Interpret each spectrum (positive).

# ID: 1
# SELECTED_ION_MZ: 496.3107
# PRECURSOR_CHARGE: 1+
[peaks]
(334.2579, 100%) (C17H36NO5+)
(496.3106, 55%) (C23H46NO10+ precursor)
(225.0753, 35%) (C11H13O5+)
(316.2475, 33%) (C17H34NO4+)
(102.0552, 24%) (C4H8NO2+)
(298.2368, 14%) (C17H32NO3+)
(280.2263, 12%)
(209.0802, 9%) (C11H13O4+)
(85.0288, 8%) (C4H5O2+)
(478.3007, 6%) (C23H44NO9+ (loss of H2O))
(262.2159, 5%) (C17H28NO+)
(127.0388, 3%)
(179.0698, 3%)
(145.0491, 2%)
(376.2673, 2%)
(460.2911, 2%)
(60.0450, 2%)
(177.0544, 2%)
(132.0655, 2%)
(97.0285, 1%)
(221.1891, 1%)
(452.2614, 1%)
(314.2318, 1%)
//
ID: Likely formula C23H45NO10 ([M+H]+, ion C23H46NO10+). Likely class: Fatty Acyls. Confidence 0.99. Elutes at 4.0 min.

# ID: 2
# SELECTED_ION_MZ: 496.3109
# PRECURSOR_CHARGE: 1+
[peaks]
(225.0751, 100%) (C11H13O5+)
(334.2579, 85%) (C17H36NO5+)
(496.3109, 49%) (C23H46NO10+ precursor)
(316.2475, 25%) (C17H34NO4+)
(209.0806, 21%) (C11H13O4+)
(298.2371, 13%) (C17H32NO3+)
(102.0551, 11%) (C4H8NO2+)
(179.0702, 7%) (C10H11O3+)
(85.0288, 6%) (C4H5O2+)
(177.0543, 6%) (C10H9O3+)
(280.2267, 4%)
(181.0854, 3%)
(478.3016, 3%)
(145.0494, 2%)
(262.2151, 2%)
(127.0388, 2%)
(376.2679, 2%)
(163.0378, 2%)
(167.1068, 1%)
(149.0597, 1%)
(308.1876, 1%)
(132.0655, 1%)
(442.2802, 1%)
(173.0730, 1%)
(191.0695, 1%)
(296.2225, 1%)
(97.0290, 1%)
(103.0281, 1%)
//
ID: Likely formula C23H45NO10 ([M+H]+, ion C23H46NO10+). Likely class: Fatty Acyls. Confidence 0.98. Elutes at 4.0 min.

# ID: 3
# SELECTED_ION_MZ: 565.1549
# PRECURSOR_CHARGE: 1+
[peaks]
(409.0907, 100%)
(427.1016, 89%) (C22H19O9+)
(379.0804, 61%)
(391.0803, 55%)
(511.1228, 49%) (C26H23O11+ (loss of 3 H2O))
(325.0701, 35%) (C18H13O6+)
(481.1120, 35%) (C25H21O10+ (loss of CH8O4))
(529.1331, 28%) (C26H25O12+ (loss of 2 H2O))
(349.0698, 27%)
(433.0908, 20%) (C24H17O8+)
(493.1122, 19%) (C26H21O10+ (loss of H8O4))
(337.0693, 19%) (C19H13O6+)
(397.0913, 18%) (C21H17O8+)
(499.1226, 15%) (C25H23O11+ (loss of CH6O3))
(307.0595, 13%) (C18H11O5+)
(355.0805, 13%) (C19H15O7+)
(463.1015, 13%) (C25H19O9+)
(475.1030, 13%) (C26H19O9+ (loss of H10O5))
(295.0596, 13%) (C17H11O5+)
(457.1069, 12%)
(445.0984, 12%) (C18H21O13+)
(547.1430, 12%)
(421.0894, 11%)
(361.0696, 11%)
(403.0799, 11%) (C23H15O7+)
(451.1027, 11%) (C24H19O9+)
(469.1127, 10%) (C24H21O10+ (loss of C2H8O4))
(439.1024, 9%) (C23H19O9+)
(415.0856, 7%)
(363.0878, 5%)
(565.1554, 5%) (C26H29O14+ precursor)
(367.0811, 4%) (C20H15O7+)
(373.0707, 4%)
(511.0479, 2%)
(405.0947, 2%)
(429.0942, 2%)
//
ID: Level 2: Isoschaftoside | C26H28O14 | [M+H]+ | O=c1cc(-c2ccc(O)cc2)oc2c(C3OC(CO)C(O)C(O)C3O)c(O)c(C3OCC(O)C(O)C3O)c(O)c12 The isomer Schaftoside (O=c1cc(-c2ccc(O)cc2)oc2c(C3OCC(O)C(O)C3O)c(O)c(C3OC(CO)C(O)C(O)C3O)c(O)c12) fits about as well. Compound class: Phenylpropanoids and polyketides > Flavonoids. Elutes at 4.0 min.

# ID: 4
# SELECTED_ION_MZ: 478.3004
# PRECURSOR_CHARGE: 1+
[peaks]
(478.3002, 100%) (C23H44NO9+ precursor)
(316.2476, 51%) (C17H34NO4+)
(298.2372, 16%) (C17H32NO3+)
(102.0550, 8%) (C4H8NO2+)
(280.2264, 3%) (C17H30NO2+)
(460.2892, 3%) (C23H42NO8+ (loss of H2O))
(85.0288, 2%) (C4H5O2+)
(86.0605, 2%)
(358.2577, 2%)
(127.0386, 1%)
(145.0493, 1%)
(244.2045, 1%)
(85.0865, 1%)
(97.0293, 1%)
(90.0104, 1%)
(69.0340, 1%)
//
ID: Best ion formula, uncertain: C23H44NO9+. Confidence 0.90. Elutes at 4.0 min.

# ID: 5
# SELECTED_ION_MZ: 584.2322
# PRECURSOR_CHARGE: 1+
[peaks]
(85.0288, 100%) (C4H5O2+)
(129.0545, 72%) (C6H9O3+)
(71.0497, 60%) (C4H7O+)
(123.0440, 56%) (C7H7O2+)
(336.2743, 43%)
(318.2633, 40%)
(107.0494, 37%) (C7H7O+)
(241.0860, 28%) (C15H13O3+)
(147.0646, 21%) (C6H11O4+)
(300.2528, 19%)
(259.0959, 16%) (C15H15O4+)
(269.1013, 13%) (C13H17O6+)
(165.0545, 12%) (C9H9O3+)
(251.0908, 11%) (C13H15O5+)
(183.0107, 9%)
(282.2422, 8%) (C17H32NO2+)
(149.0594, 8%) (C9H9O2+)
(115.0388, 7%) (C5H7O3+)
(164.0913, 7%) (C6H14NO4+)
(325.1061, 7%)
(111.0445, 7%) (C6H7O2+)
(271.0950, 7%)
(209.0269, 6%)
(409.0930, 6%)
(404.1172, 6%) (C16H22NO11+)
(87.0445, 5%) (C4H7O2+)
(566.3118, 5%)
(255.1003, 5%)
(83.0494, 4%) (C5H7O+)
(355.0795, 4%)
(127.0385, 4%)
(145.0495, 4%) (C6H9O4+)
(441.0457, 4%)
(429.0469, 4%)
(82.8682, 4%)
(180.1997, 4%)
//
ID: Likely formula C27H34O13 ([M+NH4]+, ion C27H38NO13+). Confidence 1.00. Elutes at 4.0 min.

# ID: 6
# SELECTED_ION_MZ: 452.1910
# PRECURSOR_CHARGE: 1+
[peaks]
(123.0440, 100%) (C7H7O2+)
(149.0595, 58%) (C9H9O2+)
(255.1010, 52%) (C16H15O3+)
(273.1115, 30%) (C16H17O4+)
(237.0906, 14%) (C16H13O2+)
(107.0493, 14%) (C7H7O+)
(85.0288, 12%) (C4H5O2+)
(135.0439, 11%) (C8H7O2+)
(91.0545, 10%) (C7H7+)
(145.0492, 8%) (C6H9O4+)
(127.0389, 4%)
(133.0645, 4%)
(180.0863, 3%)
(151.0390, 3%)
(145.0645, 3%)
(211.0961, 2%)
(97.0287, 2%)
(121.0644, 2%)
(117.0697, 2%)
(207.1012, 1%)
(109.0284, 1%)
//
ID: Likely formula C22H26O9 ([M+NH4]+, ion C22H30NO9+). Confidence 0.99. Elutes at 4.0 min.

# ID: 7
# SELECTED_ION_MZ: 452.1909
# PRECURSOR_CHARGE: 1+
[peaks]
(123.0440, 100%) (C7H7O2+)
(149.0595, 60%) (C9H9O2+)
(255.1010, 54%) (C16H15O3+)
(273.1116, 31%) (C16H17O4+)
(107.0493, 13%) (C7H7O+)
(85.0288, 13%) (C4H5O2+)
(91.0546, 11%) (C7H7+)
(237.0905, 11%) (C16H13O2+)
(135.0439, 10%) (C8H7O2+)
(145.0493, 8%) (C6H9O4+)
(145.0642, 4%) (C10H9O+)
(127.0393, 4%)
(133.0648, 4%)
(121.0648, 4%)
(151.0387, 3%)
(180.0863, 3%)
(97.0285, 2%)
(117.0702, 2%)
(209.0945, 1%)
(163.0380, 1%)
//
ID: Likely formula C22H26O9 ([M+NH4]+, ion C22H30NO9+). Confidence 0.99. Elutes at 4.1 min.

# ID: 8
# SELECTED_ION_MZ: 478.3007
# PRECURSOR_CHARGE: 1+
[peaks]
(478.3002, 100%) (C23H44NO9+ precursor)
(316.2476, 47%) (C17H34NO4+)
(298.2372, 16%) (C17H32NO3+)
(102.0551, 8%) (C4H8NO2+)
(280.2258, 3%) (C17H30NO2+)
(85.0288, 3%) (C4H5O2+)
(460.2908, 2%) (C23H42NO8+ (loss of H2O))
(238.2139, 1%)
(145.0491, 1%)
(231.2321, 1%)
(295.9323, 1%)
(358.2610, 1%)
(162.8376, 1%)
(111.9983, 1%)
(58.9601, 1%)
(53.9610, 1%)
//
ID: Best ion formula, uncertain: C23H44NO9+. Confidence 0.90. Elutes at 4.0 min.

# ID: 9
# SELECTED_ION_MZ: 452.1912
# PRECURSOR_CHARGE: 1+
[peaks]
(123.0440, 100%) (C7H7O2+)
(149.0595, 58%) (C9H9O2+)
(255.1009, 56%) (C16H15O3+)
(273.1115, 31%) (C16H17O4+)
(107.0493, 14%) (C7H7O+)
(85.0288, 14%) (C4H5O2+)
(237.0906, 13%) (C16H13O2+)
(91.0545, 10%) (C7H7+)
(135.0438, 9%) (C8H7O2+)
(145.0493, 6%) (C6H9O4+)
(207.1013, 5%) (C12H15O3+)
(127.0388, 5%)
(211.0963, 4%)
(133.0648, 3%)
(145.0644, 3%)
(97.0286, 3%)
(180.0858, 3%)
(189.0907, 3%)
(151.0385, 3%)
(209.0797, 2%)
(121.0649, 2%)
(163.0751, 2%)
(167.0698, 2%)
(181.0857, 1%)
(177.0540, 1%)
(79.0547, 1%)
(321.1108, 1%)
(361.1631, 1%)
(117.0699, 1%)
(191.0699, 1%)
(161.0592, 1%)
//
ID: Likely formula C22H26O9 ([M+NH4]+, ion C22H30NO9+). Confidence 0.99. Elutes at 4.0 min.

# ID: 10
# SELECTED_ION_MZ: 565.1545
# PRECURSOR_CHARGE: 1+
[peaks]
(427.1014, 100%) (C22H19O9+)
(409.0909, 100%)
(379.0804, 65%)
(391.0803, 64%)
(511.1223, 56%) (C26H23O11+ (loss of 3 H2O))
(481.1113, 35%) (C25H21O10+ (loss of CH8O4))
(325.0703, 33%) (C18H13O6+)
(529.1349, 24%) (C26H25O12+ (loss of 2 H2O))
(499.1239, 23%) (C25H23O11+ (loss of CH6O3))
(349.0698, 23%)
(493.1134, 22%) (C26H21O10+ (loss of H8O4))
(337.0702, 18%) (C19H13O6+)
(433.0909, 15%) (C24H17O8+)
(355.0795, 13%) (C19H15O7+)
(463.1023, 13%) (C25H19O9+)
(475.1111, 13%)
(457.1062, 12%)
(307.0588, 12%) (C18H11O5+)
(295.0600, 11%) (C17H11O5+)
(397.0926, 11%)
(421.0908, 10%) (C23H17O8+)
(361.0693, 9%)
(403.0807, 8%) (C23H15O7+)
(565.1514, 7%) (C26H29O14+ precursor)
(469.1094, 7%)
(363.0865, 6%)
(415.0822, 6%) (C24H15O7+)
(445.0991, 6%) (C18H21O13+)
(439.0981, 5%)
(367.0799, 5%) (C20H15O7+)
(373.0686, 5%)
(380.0766, 4%)
(467.7217, 4%)
(98.9006, 4%)
//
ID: C26H28O14, seen as [M+H]+. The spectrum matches Isoschaftoside, C1(O)C(O)COC(c2c(O)c(C3OC(CO)C(O)C(O)C3O)c3oc(-c4ccc(O)cc4)cc(=O)c3c2O)C1O (MSI level 2). Alternative with the same formula: Schaftoside (O=c1cc(-c2ccc(O)cc2)oc2c(C3OCC(O)C(O)C3O)c(O)c(C3OC(CO)C(O)C(O)C3O)c(O)c12). (Phenylpropanoids and polyketides / Flavonoids). Elutes at 4.0 min.

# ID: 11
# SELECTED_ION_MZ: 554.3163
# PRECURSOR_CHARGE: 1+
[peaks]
(177.1633, 100%) (C13H21+)
(213.1842, 34%) (C13H25O2+)
(195.1740, 20%) (C13H23O+)
(85.0287, 9%) (C4H5O2+)
(145.0485, 8%) (C6H9O4+)
(121.1011, 8%) (C9H13+)
(99.0806, 7%) (C6H11O+)
(95.0857, 4%) (C7H11+)
(163.0598, 4%)
(127.0387, 3%)
(107.0856, 3%)
(81.0701, 2%)
(85.0648, 2%)
(93.8838, 2%)
//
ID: Likely formula C25H44O12 ([M+NH4]+, ion C25H48NO12+). Confidence 0.99. Elutes at 4.0 min.

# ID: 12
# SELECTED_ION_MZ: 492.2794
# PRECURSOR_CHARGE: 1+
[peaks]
(330.2267, 100%) (C17H32NO5+)
(312.2162, 72%) (C17H30NO4+)
(294.2059, 28%) (C17H28NO3+)
(492.2786, 7%) (C23H42NO10+ precursor)
(276.1953, 6%)
(474.2680, 3%)
(145.0496, 3%)
(85.0290, 3%)
(151.0753, 2%)
(96.0450, 2%)
(295.2135, 1%)
(177.0550, 1%)
(132.0811, 1%)
//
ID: Composition C23H42NO10+; not identified further. Confidence 0.99. Elutes at 4.0 min.

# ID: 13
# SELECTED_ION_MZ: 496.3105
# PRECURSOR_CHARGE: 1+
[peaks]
(334.2579, 100%) (C17H36NO5+)
(496.3106, 53%) (C23H46NO10+ precursor)
(316.2470, 40%) (C17H34NO4+)
(102.0552, 26%) (C4H8NO2+)
(298.2368, 18%) (C17H32NO3+)
(225.0753, 15%) (C11H13O5+)
(280.2264, 12%)
(85.0288, 9%) (C4H5O2+)
(262.2162, 7%) (C17H28NO+)
(478.2998, 6%) (C23H44NO9+ (loss of H2O))
(314.2319, 5%) (C17H32NO4+)
(315.2359, 5%)
(127.0390, 4%)
(209.0809, 3%)
(296.2220, 3%)
(145.0492, 3%)
(376.2703, 2%)
(97.0286, 2%)
(297.2257, 2%)
(332.2431, 2%)
(333.2445, 2%)
(460.2902, 2%)
(60.0451, 2%)
(132.0657, 2%)
(221.1895, 1%)
(69.0341, 1%)
(358.2589, 1%)
(179.0701, 1%)
//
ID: Likely formula C23H45NO10 ([M+H]+, ion C23H46NO10+). Likely class: Fatty Acyls. Confidence 0.97. Elutes at 4.0 min.

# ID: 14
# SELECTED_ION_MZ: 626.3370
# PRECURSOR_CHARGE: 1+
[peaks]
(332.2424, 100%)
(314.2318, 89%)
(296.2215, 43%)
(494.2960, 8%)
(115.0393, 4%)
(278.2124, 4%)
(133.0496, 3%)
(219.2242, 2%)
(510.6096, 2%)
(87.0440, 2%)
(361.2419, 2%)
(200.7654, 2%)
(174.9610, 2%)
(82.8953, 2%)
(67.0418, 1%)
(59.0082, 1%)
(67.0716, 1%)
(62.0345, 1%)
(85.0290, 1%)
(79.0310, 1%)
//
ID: Unassigned. Elutes at 4.0 min.

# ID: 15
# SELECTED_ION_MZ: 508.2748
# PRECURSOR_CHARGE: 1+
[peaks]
(328.2112, 100%) (C17H30NO5+)
(346.2216, 69%) (C17H32NO6+)
(161.1322, 18%) (C12H17+)
(310.2003, 16%) (C17H28NO4+)
(179.1427, 6%) (C12H19O+)
(95.0859, 6%) (C7H11+)
(490.2652, 6%) (C23H40NO10+ (loss of H2O))
(81.0704, 6%) (C6H9+)
(197.1532, 5%) (C12H21O2+)
(96.0448, 5%) (C5H6NO+)
(115.0755, 5%) (C6H11O2+)
(292.1902, 4%)
(133.1009, 4%) (C10H13+)
(97.0650, 4%) (C6H9O+)
(114.0551, 4%)
(215.1635, 4%)
(274.1797, 3%)
(119.0858, 2%)
(135.1172, 2%)
(85.0286, 2%)
(145.0495, 2%)
(268.7876, 2%)
(98.0607, 2%)
(218.2547, 2%)
(80.9930, 2%)
//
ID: Composition C23H42NO11+; not identified further. Confidence 0.98. Elutes at 4.0 min.

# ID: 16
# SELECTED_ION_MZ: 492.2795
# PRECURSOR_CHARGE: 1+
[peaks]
(330.2267, 100%) (C17H32NO5+)
(312.2163, 73%) (C17H30NO4+)
(294.2060, 35%) (C17H28NO3+)
(492.2780, 7%) (C23H42NO10+ precursor)
(276.1956, 6%)
(474.2683, 3%)
(96.0446, 2%)
(145.0492, 2%)
(85.0286, 2%)
(258.1850, 2%)
(179.1426, 2%)
(151.0757, 1%)
(81.0705, 1%)
(456.2627, 1%)
//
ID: Composition C23H42NO10+; not identified further. Confidence 0.99. Elutes at 4.0 min.

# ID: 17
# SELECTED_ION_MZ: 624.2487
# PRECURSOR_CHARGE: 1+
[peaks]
(133.0493, 100%) (C5H9O4+)
(115.0389, 90%) (C5H7O3+)
(145.0493, 38%) (C6H9O4+)
(330.2269, 35%) (C17H32NO5+)
(97.0286, 33%) (C5H5O2+)
(85.0288, 29%) (C4H5O2+)
(87.0443, 24%) (C4H7O2+)
(312.2167, 19%) (C17H30NO4+)
(127.0393, 15%)
(69.0343, 14%) (C4H5O+)
(151.0758, 12%) (C9H11O2+)
(295.1019, 9%) (C11H19O9+)
(163.0606, 9%) (C6H11O5+)
(73.0291, 9%) (C3H5O2+)
(294.2072, 8%) (C17H28NO3+)
(259.0815, 6%) (C11H15O7+)
(241.0720, 5%)
(178.2193, 4%)
(447.0822, 4%)
(395.3909, 4%)
(604.6001, 4%)
(57.0342, 3%)
(210.1279, 3%)
(92.0894, 3%)
//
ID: Composition C26H42NO16+; not identified further. Likely class: Organooxygen compounds. Confidence 1.00. Elutes at 4.0 min.

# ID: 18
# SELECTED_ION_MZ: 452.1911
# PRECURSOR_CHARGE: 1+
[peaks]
(123.0440, 100%) (C7H7O2+)
(255.1010, 56%) (C16H15O3+)
(149.0594, 55%) (C9H9O2+)
(273.1113, 31%) (C16H17O4+)
(237.0905, 14%) (C16H13O2+)
(107.0492, 14%) (C7H7O+)
(85.0288, 13%) (C4H5O2+)
(211.0960, 12%) (C11H15O4+)
(135.0438, 11%) (C8H7O2+)
(91.0545, 9%) (C7H7+)
(145.0493, 6%) (C6H9O4+)
(127.0390, 5%)
(133.0643, 5%) (C9H9O+)
(145.0644, 3%)
(180.0862, 3%)
(151.0388, 3%)
(97.0286, 3%)
(193.0854, 2%)
(121.0649, 2%)
(147.0442, 2%)
(91.0391, 2%)
(117.0698, 2%)
(411.1994, 1%)
(109.0283, 1%)
(139.0390, 1%)
(161.0592, 1%)
(163.0600, 1%)
//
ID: Likely formula C22H26O9 ([M+NH4]+, ion C22H30NO9+). Confidence 0.99. Elutes at 4.0 min.

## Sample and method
Sample origin: Ruscus aculeatus
Instrument: Orbitrap Fusion
Sample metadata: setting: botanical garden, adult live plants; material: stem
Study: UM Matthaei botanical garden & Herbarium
Tags: Plant peptides
Repository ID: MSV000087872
